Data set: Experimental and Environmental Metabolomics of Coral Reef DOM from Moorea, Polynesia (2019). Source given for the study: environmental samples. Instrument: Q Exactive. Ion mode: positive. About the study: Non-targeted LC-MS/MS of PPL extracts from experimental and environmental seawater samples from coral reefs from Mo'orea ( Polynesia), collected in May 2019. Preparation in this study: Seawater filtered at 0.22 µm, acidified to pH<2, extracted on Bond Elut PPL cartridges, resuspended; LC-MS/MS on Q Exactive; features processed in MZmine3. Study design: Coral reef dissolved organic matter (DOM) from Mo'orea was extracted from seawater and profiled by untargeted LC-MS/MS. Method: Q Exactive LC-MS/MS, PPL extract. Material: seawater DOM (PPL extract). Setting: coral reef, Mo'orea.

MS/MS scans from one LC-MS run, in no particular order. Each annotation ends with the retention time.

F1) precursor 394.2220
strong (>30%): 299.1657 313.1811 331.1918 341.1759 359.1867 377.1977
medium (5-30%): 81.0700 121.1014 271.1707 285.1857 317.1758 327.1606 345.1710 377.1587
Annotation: Ion C21H32NO6+, likely [M+NH4]+ of C21H28O6; structure open. Confidence 0.96. It comes off at 8.3 min.
Peak formulas, by exact mass: m/z 359.1867 C21H27O5+ (H2O + NH3 lost); m/z 345.1710 C20H25O5+ (CH7NO lost); m/z 341.1759 C21H25O4+ (2 H2O + NH3 lost); m/z 317.1758 C19H25O4+ (C2H7NO2 lost); m/z 313.1811 C20H25O3+ (CH7NO3 lost); m/z 285.1857 C19H25O2+; m/z 121.1014 C9H13+; m/z 81.0700 C6H9+

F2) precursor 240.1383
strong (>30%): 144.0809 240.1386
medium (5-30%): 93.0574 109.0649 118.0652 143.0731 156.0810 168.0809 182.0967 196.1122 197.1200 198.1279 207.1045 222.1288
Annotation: Ion C16H18NO+, likely [M+H]+ of C16H17NO; structure open. Confidence 0.82. It comes off at 6.3 min.
Peak formulas, by exact mass: m/z 240.1386 C16H18NO+ (precursor); m/z 222.1288 C16H16N+ (H2O lost); m/z 198.1279 C14H16N+ (C2H2O lost); m/z 197.1200 C14H15N+•; m/z 196.1122 C14H14N+ (C2H4O lost); m/z 182.0967 C13H12N+ (C3H6O lost); m/z 168.0809 C12H10N+ (C4H8O lost); m/z 156.0810 C11H10N+ (C5H8O lost); m/z 144.0809 C10H10N+ (C6H8O lost); m/z 143.0731 C10H9N+•; m/z 118.0652 C8H8N+; m/z 109.0649 C7H9O+
Candidates for C16H17NO [M+H]+, with the chance of each: 3-methyl-10-pyridin-3-yldeca-3,5,7,9-tetraen-2-one, CC(=O)C(C)=CC=CC=CC=Cc1cccnc1 (37%); other (63%)

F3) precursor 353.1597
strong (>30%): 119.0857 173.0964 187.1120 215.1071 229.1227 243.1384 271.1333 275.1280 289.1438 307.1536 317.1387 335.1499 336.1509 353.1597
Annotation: The ion is C18H25O7+. Confidence 1.00. It comes off at 6.0 min.
Peak formulas, by exact mass: m/z 353.1597 C18H25O7+ (precursor); m/z 335.1499 C18H23O6+ (H2O lost); m/z 317.1387 C18H21O5+ (2 H2O lost); m/z 307.1536 C17H23O5+ (CH2O2 lost); m/z 289.1438 C17H21O4+ (CH2O2 + H2O lost); m/z 275.1280 C16H19O4+ (C2H6O3 lost); m/z 271.1333 C17H19O3+ (CH6O4 lost); m/z 243.1384 C16H19O2+; m/z 229.1227 C15H17O2+; m/z 215.1071 C14H15O2+; m/z 187.1120 C13H15O+; m/z 173.0964 C12H13O+; m/z 119.0857 C9H11+

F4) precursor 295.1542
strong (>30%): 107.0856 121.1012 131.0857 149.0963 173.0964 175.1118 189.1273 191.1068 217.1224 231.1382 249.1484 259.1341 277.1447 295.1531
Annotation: Ion C16H23O5+, likely [M+H]+ of C16H22O5; structure open. Confidence 0.94. It comes off at 7.1 min.
Peak formulas, by exact mass: m/z 295.1531 C16H23O5+ (precursor); m/z 277.1447 C16H21O4+ (H2O lost); m/z 259.1341 C16H19O3+ (2 H2O lost); m/z 249.1484 C15H21O3+ (CH2O2 lost); m/z 231.1382 C15H19O2+ (CH2O2 + H2O lost); m/z 217.1224 C14H17O2+ (C2H6O3 lost); m/z 191.1068 C12H15O2+; m/z 189.1273 C13H17O+; m/z 175.1118 C12H15O+; m/z 173.0964 C12H13O+; m/z 149.0963 C10H13O+; m/z 131.0857 C10H11+; m/z 121.1012 C9H13+; m/z 107.0856 C8H11+

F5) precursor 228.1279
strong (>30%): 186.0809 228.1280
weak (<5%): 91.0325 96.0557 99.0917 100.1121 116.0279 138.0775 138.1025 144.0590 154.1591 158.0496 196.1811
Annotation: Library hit: Ametryn; C9H17N5S; [M+H]+; CCNc1nc(NC(C)C)nc(SC)n1. (Organoheterocyclic compounds / Triazines). It comes off at 6.4 min.
Peak formulas, by exact mass: m/z 228.1280 C9H18N5S+ (precursor); m/z 186.0809 C6H12N5S+ (C3H6 lost); m/z 144.0590 C5H10N3S+ (C4H8N2 lost); m/z 138.1025 C7H12N3+ (C2H6N2S lost); m/z 138.0775 C5H8N5+ (C4H10S lost); m/z 116.0279 C3H6N3S+; m/z 96.0557 C4H6N3+; m/z 91.0325 C2H7N2S+

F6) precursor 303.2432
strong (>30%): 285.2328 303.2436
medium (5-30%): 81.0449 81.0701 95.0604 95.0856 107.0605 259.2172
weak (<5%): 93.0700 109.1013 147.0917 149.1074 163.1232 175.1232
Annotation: Tentative composition C19H31N2O+. Confidence 0.82. It comes off at 7.9 min.
Peak formulas, by exact mass: m/z 303.2436 C19H31N2O+ (precursor); m/z 285.2328 C19H29N2+ (H2O lost); m/z 259.2172 C17H27N2+ (C2H4O lost); m/z 163.1232 C10H15N2+; m/z 149.1074 C9H13N2+; m/z 107.0605 C6H7N2+; m/z 95.0856 C7H11+; m/z 95.0604 C5H7N2+; m/z 81.0701 C6H9+; m/z 81.0449 C4H5N2+

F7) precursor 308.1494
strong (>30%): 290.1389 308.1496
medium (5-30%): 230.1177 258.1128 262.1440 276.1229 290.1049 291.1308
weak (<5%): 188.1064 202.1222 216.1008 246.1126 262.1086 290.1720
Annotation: Ion C16H22NO5+, likely [M+H]+ of C16H21NO5; structure open. Confidence 0.96. It comes off at 4.3 min.
Peak formulas, by exact mass: m/z 308.1496 C16H22NO5+ (precursor); m/z 290.1389 C16H20NO4+ (H2O lost); m/z 276.1229 C15H18NO4+ (CH4O lost); m/z 262.1440 C15H20NO3+ (CH2O2 lost); m/z 258.1128 C15H16NO3+ (CH6O2 lost); m/z 230.1177 C14H16NO2+ (C2H6O3 lost); m/z 202.1222 C13H16NO+

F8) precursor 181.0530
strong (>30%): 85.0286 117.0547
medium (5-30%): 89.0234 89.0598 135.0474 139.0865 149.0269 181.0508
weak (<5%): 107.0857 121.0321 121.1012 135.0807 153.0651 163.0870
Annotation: The ion is C6H13O4S+. Confidence 0.97. It comes off at 1.0 min.
Peak formulas, by exact mass: m/z 149.0269 C5H9O3S+ (CH4O lost); m/z 135.0474 C5H11O2S+ (CH2O2 lost); m/z 117.0547 C5H9O3+ (CH4OS lost); m/z 89.0598 C4H9O2+ (C2H4O2S lost); m/z 89.0234 C3H5O3+ (C3H8OS lost); m/z 85.0286 C4H5O2+ (C2H8O2S lost)

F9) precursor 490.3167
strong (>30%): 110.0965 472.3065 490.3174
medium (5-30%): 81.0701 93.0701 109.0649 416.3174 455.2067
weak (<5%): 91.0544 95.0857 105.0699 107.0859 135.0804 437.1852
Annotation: The ion is C28H44NO6+. Confidence 1.00. It comes off at 6.9 min.
Peak formulas, by exact mass: m/z 490.3174 C28H44NO6+ (precursor); m/z 472.3065 C28H42NO5+ (H2O lost); m/z 416.3174 C26H42NO3+ (C2H2O3 lost); m/z 135.0804 C9H11O+; m/z 110.0965 C7H12N+; m/z 109.0649 C7H9O+; m/z 107.0859 C8H11+; m/z 105.0699 C8H9+; m/z 95.0857 C7H11+; m/z 93.0701 C7H9+; m/z 91.0544 C7H7+; m/z 81.0701 C6H9+

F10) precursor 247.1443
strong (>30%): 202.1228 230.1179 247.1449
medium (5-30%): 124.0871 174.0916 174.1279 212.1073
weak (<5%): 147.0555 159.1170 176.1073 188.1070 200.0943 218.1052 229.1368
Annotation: The ion is C14H19N2O2+. Confidence 1.00. It comes off at 5.1 min.
Peak formulas, by exact mass: m/z 247.1449 C14H19N2O2+ (precursor); m/z 230.1179 C14H16NO2+ (NH3 lost); m/z 212.1073 C14H14NO+ (H2O + NH3 lost); m/z 202.1228 C13H16NO+ (CH3NO lost); m/z 188.1070 C12H14NO+ (C2H5NO lost); m/z 174.1279 C12H16N+ (C2H3NO2 lost); m/z 174.0916 C11H12NO+ (C3H7NO lost); m/z 159.1170 C12H15+ (C2H4N2O2 lost); m/z 147.0555 C8H7N2O+

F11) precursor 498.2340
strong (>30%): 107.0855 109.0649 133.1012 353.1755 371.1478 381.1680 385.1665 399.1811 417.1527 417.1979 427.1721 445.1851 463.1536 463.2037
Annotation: Ion C24H36NO10+, likely [M+NH4]+ of C24H32O10; structure open. Confidence 0.95. It comes off at 6.1 min.
Peak formulas, by exact mass: m/z 445.1851 C24H29O8+ (2 H2O + NH3 lost); m/z 399.1811 C23H27O6+ (CH9NO4 lost); m/z 353.1755 C22H25O4+; m/z 133.1012 C10H13+; m/z 109.0649 C7H9O+; m/z 107.0855 C8H11+

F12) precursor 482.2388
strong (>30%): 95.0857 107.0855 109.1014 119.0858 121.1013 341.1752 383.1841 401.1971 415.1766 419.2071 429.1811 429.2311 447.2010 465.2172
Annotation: The ion is C24H36NO9+. Confidence 1.00. It comes off at 7.3 min.
Peak formulas, by exact mass: m/z 447.2010 C24H31O8+ (H2O + NH3 lost); m/z 419.2071 C23H31O7+ (CH5NO2 lost); m/z 415.1766 C23H27O7+ (CH9NO2 lost); m/z 401.1971 C23H29O6+ (CH7NO3 lost); m/z 341.1752 C21H25O4+; m/z 121.1013 C9H13+; m/z 119.0858 C9H11+; m/z 109.1014 C8H13+; m/z 107.0855 C8H11+; m/z 95.0857 C7H11+

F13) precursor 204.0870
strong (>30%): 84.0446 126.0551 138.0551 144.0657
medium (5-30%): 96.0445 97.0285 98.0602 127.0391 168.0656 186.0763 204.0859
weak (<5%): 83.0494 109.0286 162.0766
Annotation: Neutral formula C8H15NO6 ([M+H-H2O]+); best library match N-acetylglucosamine, SMILES CC(O)=NC1C(O)OC(CO)C(O)C1O. Could also be N-Acetyl-D-Mannosamine (CC(=O)NC(C=O)C(O)C(O)C(O)CO). It comes off at 0.9 min.
Peak formulas, by exact mass: m/z 204.0859 C8H14NO5+ (precursor); m/z 186.0763 C8H12NO4+ (H2O lost); m/z 168.0656 C8H10NO3+ (2 H2O lost); m/z 162.0766 C6H12NO4+ (C2H2O lost); m/z 144.0657 C6H10NO3+ (C2H4O2 lost); m/z 138.0551 C7H8NO2+ (CH6O3 lost); m/z 127.0391 C6H7O3+ (C2H7NO2 lost); m/z 126.0551 C6H8NO2+ (C2H6O3 lost); m/z 109.0286 C6H5O2+ (C2H9NO3 lost); m/z 98.0602 C5H8NO+; m/z 97.0285 C5H5O2+; m/z 96.0445 C5H6NO+; m/z 84.0446 C4H6NO+

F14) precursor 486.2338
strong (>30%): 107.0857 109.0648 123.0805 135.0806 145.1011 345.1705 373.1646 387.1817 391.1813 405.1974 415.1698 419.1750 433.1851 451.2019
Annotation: Ion C23H36NO10+, likely [M+NH4]+ of C23H32O10; structure open. Confidence 0.91. It comes off at 6.5 min.
Peak formulas, by exact mass: m/z 433.1851 C23H29O8+ (2 H2O + NH3 lost); m/z 387.1817 C22H27O6+ (CH9NO4 lost); m/z 373.1646 C21H25O6+; m/z 345.1705 C20H25O5+; m/z 145.1011 C11H13+; m/z 135.0806 C9H11O+; m/z 123.0805 C8H11O+; m/z 109.0648 C7H9O+; m/z 107.0857 C8H11+

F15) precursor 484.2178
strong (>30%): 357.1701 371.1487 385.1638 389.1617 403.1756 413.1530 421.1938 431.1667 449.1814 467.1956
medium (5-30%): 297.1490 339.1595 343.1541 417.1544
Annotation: The ion is C23H34NO10+. Confidence 0.95. It comes off at 5.9 min.
Peak formulas, by exact mass: m/z 449.1814 C23H29O9+ (H2O + NH3 lost); m/z 421.1938 C18H31NO10+•; m/z 417.1544 C22H25O8+ (CH9NO2 lost); m/z 403.1756 C22H27O7+ (CH7NO3 lost); m/z 371.1487 C21H23O6+; m/z 357.1701 C21H25O5+; m/z 343.1541 C20H23O5+; m/z 339.1595 C21H23O4+

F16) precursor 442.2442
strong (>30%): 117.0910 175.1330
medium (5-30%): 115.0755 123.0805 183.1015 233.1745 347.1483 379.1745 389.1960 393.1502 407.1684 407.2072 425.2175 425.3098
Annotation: Ion C22H36NO8+, likely [M+NH4]+ of C22H32O8; structure open. Confidence 0.91. It comes off at 7.2 min.
Peak formulas, by exact mass: m/z 425.2175 C22H33O8+ (NH3 lost); m/z 407.2072 C22H31O7+ (H2O + NH3 lost); m/z 389.1960 C22H29O6+ (2 H2O + NH3 lost); m/z 379.1745 C20H27O7+ (C2H9NO lost); m/z 347.1483 C19H23O6+ (C3H13NO2 lost); m/z 233.1745 C12H25O4+; m/z 183.1015 C10H15O3+; m/z 175.1330 C9H19O3+; m/z 123.0805 C8H11O+; m/z 117.0910 C6H13O2+; m/z 115.0755 C6H11O2+

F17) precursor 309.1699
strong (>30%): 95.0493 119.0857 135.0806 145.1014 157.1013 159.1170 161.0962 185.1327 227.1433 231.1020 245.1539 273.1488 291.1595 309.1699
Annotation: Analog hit: Artemisitene | C=C1C(=O)OC2OC3(C)CCC4C(C)CCC1C24OO3 | [M+H]+ | delta +28.0313 | +C2H4. 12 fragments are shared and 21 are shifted. Ion C17H25O5+, neutral C17H24O5. The link is tentative. It comes off at 6.5 min.
Peak formulas, by exact mass: m/z 309.1699 C17H25O5+ (precursor); m/z 291.1595 C17H23O4+ (H2O lost); m/z 273.1488 C17H21O3+ (2 H2O lost); m/z 245.1539 C16H21O2+ (CH2O2 + H2O lost); m/z 227.1433 C16H19O+ (CH6O4 lost); m/z 185.1327 C14H17+; m/z 161.0962 C11H13O+; m/z 159.1170 C12H15+; m/z 157.1013 C12H13+; m/z 145.1014 C11H13+; m/z 135.0806 C9H11O+; m/z 119.0857 C9H11+; m/z 95.0493 C6H7O+

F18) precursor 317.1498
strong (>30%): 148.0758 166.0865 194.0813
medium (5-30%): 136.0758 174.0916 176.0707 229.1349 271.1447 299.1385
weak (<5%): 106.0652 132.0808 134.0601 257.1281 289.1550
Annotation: Ion C17H21N2O4+, likely [M+H]+ of C17H20N2O4; structure open. Confidence 0.85. It comes off at 5.9 min.
Peak formulas, by exact mass: m/z 299.1385 C17H19N2O3+ (H2O lost); m/z 271.1447 C16H19N2O2+ (CH2O2 lost); m/z 257.1281 C15H17N2O2+ (C2H4O2 lost); m/z 194.0813 C10H12NO3+; m/z 176.0707 C10H10NO2+; m/z 174.0916 C11H12NO+; m/z 166.0865 C9H12NO2+; m/z 148.0758 C9H10NO+; m/z 136.0758 C8H10NO+; m/z 134.0601 C8H8NO+; m/z 132.0808 C9H10N+
Candidates for C17H20N2O4 [M+H]+, with the chance of each: Cc1c(C=O)[nH]c(Cc2[nH]c(C=O)c(C)c2CCC(=O)O)c1C (in silico) (13%); Cc1c(C=O)[nH]c(Cc2[nH]c(C=O)c(CCC(=O)O)c2C)c1C (in silico) (3%); other (84%)

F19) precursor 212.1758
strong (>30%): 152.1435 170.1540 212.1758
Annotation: Ion C11H22N3O+, likely [M+H]+ of C11H21N3O; structure open. Confidence 0.82. It comes off at 5.4 min.
Peak formulas, by exact mass: m/z 212.1758 C11H22N3O+ (precursor); m/z 170.1540 C10H20NO+ (CH2N2 lost); m/z 152.1435 C10H18N+ (CH4N2O lost)

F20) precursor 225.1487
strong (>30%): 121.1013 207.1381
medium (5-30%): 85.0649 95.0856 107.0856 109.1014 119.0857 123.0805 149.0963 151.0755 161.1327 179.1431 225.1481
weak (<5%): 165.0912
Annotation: Level 3: related to the [M+H]+ ion of 2-Methyl-3-methoxy-4-phenylbutyric acid, COC(Cc1ccccc1)C(C)C(=O)O, with +CH4 (+16.0313 Da). 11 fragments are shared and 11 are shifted. So [M+H]+ of C13H20O3. The link is tentative. It comes off at 6.8 min.
Peak formulas, by exact mass: m/z 225.1481 C13H21O3+ (precursor); m/z 207.1381 C13H19O2+ (H2O lost); m/z 179.1431 C12H19O+ (CH2O2 lost); m/z 165.0912 C10H13O2+ (C3H8O lost); m/z 161.1327 C12H17+ (CH2O2 + H2O lost); m/z 149.0963 C10H13O+ (C3H8O2 lost); m/z 123.0805 C8H11O+; m/z 121.1013 C9H13+; m/z 119.0857 C9H11+; m/z 109.1014 C8H13+; m/z 107.0856 C8H11+; m/z 95.0856 C7H11+; m/z 85.0649 C5H9O+

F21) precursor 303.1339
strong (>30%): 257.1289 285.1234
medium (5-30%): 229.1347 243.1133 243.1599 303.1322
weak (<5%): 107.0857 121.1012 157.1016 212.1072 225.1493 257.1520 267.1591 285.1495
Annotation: Ion C16H19N2O4+, likely [M+H]+ of C16H18N2O4; structure open. Confidence 0.88. It comes off at 5.9 min.
Peak formulas, by exact mass: m/z 303.1322 C16H19N2O4+ (precursor); m/z 285.1234 C16H17N2O3+ (H2O lost); m/z 257.1289 C15H17N2O2+ (CH2O2 lost); m/z 243.1133 C14H15N2O2+ (C2H4O2 lost); m/z 229.1347 C14H17N2O+ (C2H2O3 lost)

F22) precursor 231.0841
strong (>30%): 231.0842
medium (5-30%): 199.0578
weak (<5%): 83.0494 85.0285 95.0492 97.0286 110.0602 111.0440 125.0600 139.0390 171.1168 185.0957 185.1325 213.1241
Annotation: Ion C8H16NaO6+, likely [M+Na]+ of C8H16O6; structure open. Confidence 0.93. It comes off at 0.9 min.
Peak formulas, by exact mass: m/z 231.0842 C8H16NaO6+ (precursor); m/z 199.0578 C7H12NaO5+ (CH4O lost); m/z 139.0390 C7H7O3+ (CH9NaO3 lost); m/z 125.0600 C7H9O2+; m/z 111.0440 C6H7O2+; m/z 97.0286 C5H5O2+; m/z 95.0492 C6H7O+; m/z 85.0285 C4H5O2+; m/z 83.0494 C5H7O+

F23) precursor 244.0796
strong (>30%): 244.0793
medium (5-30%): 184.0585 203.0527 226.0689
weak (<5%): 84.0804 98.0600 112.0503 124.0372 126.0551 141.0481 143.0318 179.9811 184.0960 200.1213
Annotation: Ion C8H15NNaO6+, likely [M+Na]+ of C8H15NO6; structure open. Class: Organooxygen compounds. Confidence 0.91. It comes off at 0.6 min.
Peak formulas, by exact mass: m/z 244.0793 C8H15NNaO6+ (precursor); m/z 226.0689 C8H13NNaO5+ (H2O lost); m/z 203.0527 C6H12NaO6+ (C2H3N lost); m/z 184.0585 C6H11NNaO4+ (C2H4O2 lost); m/z 143.0318 C4H8NaO4+; m/z 126.0551 C6H8NO2+; m/z 124.0372 C4H7NNaO2+; m/z 98.0600 C5H8NO+
Candidates for C8H15NO6 [M+Na]+, with the chance of each: N#CCC(O)C(O)C(O)C(O)C(O)CO (in silico) (15%); N-Acetyl-D-Mannosamine, CC(=O)NC(C=O)C(O)C(O)C(O)CO (13%); N-acetylglucosamine, CC(=O)NC1C(O)OC(CO)C(O)C1O (6%); other (66%)

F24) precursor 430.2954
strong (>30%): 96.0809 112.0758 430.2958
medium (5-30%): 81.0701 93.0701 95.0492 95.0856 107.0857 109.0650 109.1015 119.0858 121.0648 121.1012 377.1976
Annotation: The ion is C26H40NO4+. Confidence 0.98. It comes off at 8.0 min.
Peak formulas, by exact mass: m/z 430.2958 C26H40NO4+ (precursor); m/z 121.1012 C9H13+; m/z 121.0648 C8H9O+; m/z 119.0858 C9H11+; m/z 112.0758 C6H10NO+; m/z 109.1015 C8H13+; m/z 109.0650 C7H9O+; m/z 107.0857 C8H11+; m/z 96.0809 C6H10N+; m/z 95.0856 C7H11+; m/z 95.0492 C6H7O+; m/z 93.0701 C7H9+; m/z 81.0701 C6H9+

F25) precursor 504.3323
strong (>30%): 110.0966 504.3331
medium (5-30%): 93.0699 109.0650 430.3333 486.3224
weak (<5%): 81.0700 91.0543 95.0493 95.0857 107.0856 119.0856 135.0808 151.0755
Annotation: The ion is C29H46NO6+. Confidence 1.00. It comes off at 7.0 min.
Peak formulas, by exact mass: m/z 504.3331 C29H46NO6+ (precursor); m/z 486.3224 C29H44NO5+ (H2O lost); m/z 430.3333 C27H44NO3+ (C2H2O3 lost); m/z 135.0808 C9H11O+; m/z 119.0856 C9H11+; m/z 110.0966 C7H12N+; m/z 109.0650 C7H9O+; m/z 107.0856 C8H11+; m/z 95.0857 C7H11+; m/z 95.0493 C6H7O+; m/z 93.0699 C7H9+; m/z 91.0543 C7H7+; m/z 81.0700 C6H9+

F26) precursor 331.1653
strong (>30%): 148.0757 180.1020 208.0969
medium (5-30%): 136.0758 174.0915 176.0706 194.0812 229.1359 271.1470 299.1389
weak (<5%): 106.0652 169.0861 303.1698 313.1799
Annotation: The ion is C18H23N2O4+. Confidence 1.00. It comes off at 7.0 min.
Peak formulas, by exact mass: m/z 303.1698 C17H23N2O3+ (CO lost); m/z 299.1389 C17H19N2O3+ (CH4O lost); m/z 208.0969 C11H14NO3+; m/z 194.0812 C10H12NO3+; m/z 180.1020 C10H14NO2+; m/z 176.0706 C10H10NO2+; m/z 174.0915 C11H12NO+; m/z 169.0861 C9H13O3+; m/z 148.0757 C9H10NO+; m/z 136.0758 C8H10NO+

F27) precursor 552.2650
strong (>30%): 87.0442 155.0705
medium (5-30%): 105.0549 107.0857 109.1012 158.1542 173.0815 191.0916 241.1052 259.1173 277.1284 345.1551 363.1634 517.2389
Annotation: Ion C24H42NO13+, likely [M+NH4]+ of C24H38O13; structure open. Class: Carboxylic acids and derivatives. Confidence 0.99. It comes off at 8.2 min.
Peak formulas, by exact mass: m/z 345.1551 C16H25O8+; m/z 277.1284 C12H21O7+; m/z 259.1173 C12H19O6+; m/z 191.0916 C8H15O5+; m/z 173.0815 C8H13O4+; m/z 158.1542 C9H20NO+; m/z 155.0705 C8H11O3+; m/z 109.1012 C8H13+; m/z 107.0857 C8H11+; m/z 105.0549 C4H9O3+; m/z 87.0442 C4H7O2+
Candidates for C24H38O13 [M+NH4]+, with the chance of each: CC(O)CC(=O)OC(C)CC(=O)OC(C)CC(=O)OC(C)CC(=O)OC(C)CC(=O)OC(C)CC(=O)O (50%); other (50%)

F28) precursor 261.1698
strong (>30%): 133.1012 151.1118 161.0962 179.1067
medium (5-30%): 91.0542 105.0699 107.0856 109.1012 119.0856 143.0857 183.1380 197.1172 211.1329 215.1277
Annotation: Ion C13H25O5+, likely [M+H]+ of C13H24O5; structure open. Confidence 1.00. It comes off at 8.2 min.
Peak formulas, by exact mass: m/z 215.1277 C11H19O4+ (C2H6O lost); m/z 211.1329 C12H19O3+ (CH6O2 lost); m/z 197.1172 C11H17O3+ (C2H8O2 lost); m/z 183.1380 C11H19O2+ (C2H6O3 lost); m/z 179.1067 C11H15O2+ (C2H10O3 lost); m/z 161.0962 C11H13O+; m/z 151.1118 C10H15O+; m/z 143.0857 C11H11+; m/z 133.1012 C10H13+; m/z 119.0856 C9H11+; m/z 109.1012 C8H13+; m/z 107.0856 C8H11+; m/z 105.0699 C8H9+; m/z 91.0542 C7H7+

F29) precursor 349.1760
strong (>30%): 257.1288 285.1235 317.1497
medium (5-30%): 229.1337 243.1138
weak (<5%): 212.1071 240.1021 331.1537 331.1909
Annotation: Ion C18H25N2O5+, likely [M+H]+ of C18H24N2O5; structure open. Confidence 0.90. It comes off at 7.1 min.
Peak formulas, by exact mass: m/z 317.1497 C17H21N2O4+ (CH4O lost); m/z 285.1235 C16H17N2O3+ (C2H8O2 lost); m/z 257.1288 C15H17N2O2+ (C3H8O3 lost); m/z 243.1138 C14H15N2O2+; m/z 229.1337 C14H17N2O+

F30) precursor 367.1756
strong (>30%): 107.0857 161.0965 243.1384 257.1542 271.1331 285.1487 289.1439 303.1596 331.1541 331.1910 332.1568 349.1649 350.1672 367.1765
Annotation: Ion C19H27O7+, likely [M+H]+ of C19H26O7; structure open. Confidence 0.97. It comes off at 6.7 min.
Peak formulas, by exact mass: m/z 367.1765 C19H27O7+ (precursor); m/z 349.1649 C19H25O6+ (H2O lost); m/z 331.1541 C19H23O5+ (2 H2O lost); m/z 303.1596 C18H23O4+ (CH2O2 + H2O lost); m/z 289.1439 C17H21O4+ (C2H6O3 lost); m/z 285.1487 C18H21O3+ (CH6O4 lost); m/z 271.1331 C17H19O3+ (C2H8O4 lost); m/z 257.1542 C17H21O2+; m/z 243.1384 C16H19O2+; m/z 161.0965 C11H13O+; m/z 107.0857 C8H11+

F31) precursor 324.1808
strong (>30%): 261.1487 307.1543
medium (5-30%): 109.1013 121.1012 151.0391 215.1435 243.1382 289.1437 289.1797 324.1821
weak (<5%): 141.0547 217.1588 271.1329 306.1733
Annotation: Ion C17H26NO5+, likely [M+NH4]+ of C17H22O5; structure open. Confidence 0.99. It comes off at 7.0 min.
Peak formulas, by exact mass: m/z 324.1821 C17H26NO5+ (precursor); m/z 307.1543 C17H23O5+ (NH3 lost); m/z 289.1437 C17H21O4+ (H2O + NH3 lost); m/z 261.1487 C16H21O3+ (CH5NO2 lost); m/z 243.1382 C16H19O2+ (CH7NO3 lost); m/z 215.1435 C15H19O+; m/z 151.0391 C8H7O3+; m/z 141.0547 C7H9O3+; m/z 121.1012 C9H13+; m/z 109.1013 C8H13+

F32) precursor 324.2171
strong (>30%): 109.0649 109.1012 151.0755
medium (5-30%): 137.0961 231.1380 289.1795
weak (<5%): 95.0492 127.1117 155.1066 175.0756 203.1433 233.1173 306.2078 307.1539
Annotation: The ion is C18H30NO4+. Confidence 1.00. It comes off at 8.0 min.
Peak formulas, by exact mass: m/z 289.1795 C18H25O3+ (H2O + NH3 lost); m/z 231.1380 C15H19O2+ (C3H11NO2 lost); m/z 151.0755 C9H11O2+; m/z 137.0961 C9H13O+; m/z 109.1012 C8H13+; m/z 109.0649 C7H9O+
